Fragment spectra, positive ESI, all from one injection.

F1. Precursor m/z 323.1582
m/z 145.101 / 110 (C11H13+), 147.117 / 136 (C11H15+), 157.101 / 123 (C12H13+), 171.117 / 113 (C13H15+), 175.112 / 117 (C12H15O+), 189.091 / 144 (C12H13O2+), 199.112 / 112, 203.107 / 163 (C13H15O2+), 217.086 / 118 (C13H13O3+), 217.122 / 152, 218.118 / 161 (C13H16NO2+), 231.100 / 123 (C12H16NaO3+ loss of C2H8N2O2), 245.116 / 142 (C13H18NaO3+ loss of CH6N2O2), 259.133 / 162, 277.152 / 548 (C13H22N2NaO3+ loss of CH2O2), 278.138 / 109 (C13H21NNaO4+ loss of CH3NO), 287.128 / 118, 291.090 / 129, 291.132 / 237 (C13H20N2NaO4+ loss of CH4O), 296.146 / 156 (C13H23NNaO5+ loss of HCN), 305.140 / 199, 323.156 / 1000 (precursor).
ID: The ion is C14H24N2NaO5+. This ion alone may not settle the call. (p = 0.94). Observed at 303 s.

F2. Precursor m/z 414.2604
m/z 100.112 / 208 (C6H14N+), 111.044 / 106 (C6H7O2+), 128.071 / 124 (C6H10NO2+), 182.154 / 288 (C11H20NO+), 210.149 / 1000 (C12H20NO2+), 228.160 / 98 (C12H22NO3+), 242.175 / 122 (C13H24NO3+), 255.171 / 58 (C13H23N2O3+), 301.107 / 56, 319.118 / 80, 333.133 / 83, 337.212 / 264 (C18H29N2O4+ loss of C2H7NO2), 351.144 / 65, 354.239 / 80 (C18H32N3O4+ loss of C2H4O2), 361.128 / 60, 361.166 / 78, 365.122 / 54, 369.239 / 137 (C19H33N2O5+ loss of CH3NO), 379.138 / 121, 379.177 / 87, 382.232 / 77 (C19H32N3O5+ loss of CH4O), 397.145 / 74.
ID: Ion C20H36N3O6+, likely [M+H]+ of C20H35N3O6; structure open. (p = 0.91). Observed at 328 s.

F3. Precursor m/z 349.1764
m/z 122.060 / 63 (C7H8NO+), 136.076 / 63 (C8H10NO+), 157.101 / 37, 162.055 / 60 (C9H8NO2+), 164.070 / 47 (C9H10NO2+), 173.096 / 35, 189.103 / 90, 211.112 / 35, 226.086 / 70, 229.120 / 37, 240.102 / 75 (C15H14NO2+), 243.115 / 186, 243.138 / 36, 257.129 / 415 (C15H17N2O2+ loss of C3H8O3), 268.097 / 48 (C16H14NO3+ loss of C2H11NO2), 271.134 / 36, 285.123 / 804 (C16H17N2O3+ loss of C2H8O2), 289.152 / 83, 300.123 / 86 (C17H18NO4+ loss of CH7NO), 303.160 / 40, 317.150 / 1000 (C17H21N2O4+ loss of CH4O), 331.155 / 61.
ID: Ion C18H25N2O5+, likely [M+H]+ of C18H24N2O5; structure open. (p = 0.97). Observed at 344 s.

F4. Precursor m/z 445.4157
m/z 84.081 / 54 (C5H10N+), 98.097 / 62 (C6H12N+), 138.128 / 233 (C9H16N+), 140.143 / 1000 (C9H18N+), 154.159 / 20, 237.233 / 28, 306.279 / 68 (C20H36NO+), 360.327 / 23, 445.415 / 237 (precursor).
ID: Ion C29H53N2O+, likely [M+H]+ of C29H52N2O; structure open. (p = 0.88). Observed at 345 s.
Structure candidates for C29H52N2O [M+H]+, most likely first: CC(C)=CCNCCCCN(CC=C(C)C)CC1C(C)=CCC2C(C)(C)C(O)CCC12C, p=0.36; something else, p=0.64

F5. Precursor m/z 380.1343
m/z 139.039 / 41 (C7H7O3+), 150.055 / 60 (C8H8NO2+), 165.055 / 77 (C9H9O3+), 183.080 / 35, 226.087 / 56 (C14H12NO2+), 228.066 / 69 (C13H10NO3+), 242.081 / 53 (C14H12NO3+), 254.081 / 44 (C15H12NO3+), 256.061 / 50, 270.076 / 118 (C15H12NO4+), 274.071 / 148 (C14H12NO5+), 280.060 / 55 (C16H10NO4+), 288.087 / 81 (C15H14NO5+ loss of C3H8O3), 298.071 / 149 (C16H12NO5+ loss of C2H10O3), 316.082 / 761 (C16H14NO6+ loss of C2H8O2), 345.133 / 36, 345.170 / 47, 348.108 / 1000 (C17H18NO7+ loss of CH4O), 348.143 / 36, 363.143 / 56, 363.182 / 39, 380.135 / 38 (precursor).
ID: Ion C18H22NO8+, likely [M+H]+ of C18H21NO8; structure open. (p = 0.97). Observed at 356 s.

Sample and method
Source given for the study: environmental samples
MS platform: Q Exactive
Study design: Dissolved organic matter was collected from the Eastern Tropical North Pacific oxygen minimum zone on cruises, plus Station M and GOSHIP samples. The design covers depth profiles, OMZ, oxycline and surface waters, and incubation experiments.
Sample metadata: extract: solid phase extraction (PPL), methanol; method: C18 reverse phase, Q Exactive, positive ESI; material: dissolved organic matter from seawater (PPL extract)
Dataset: Lab ETNP 2017 and 2018
Repository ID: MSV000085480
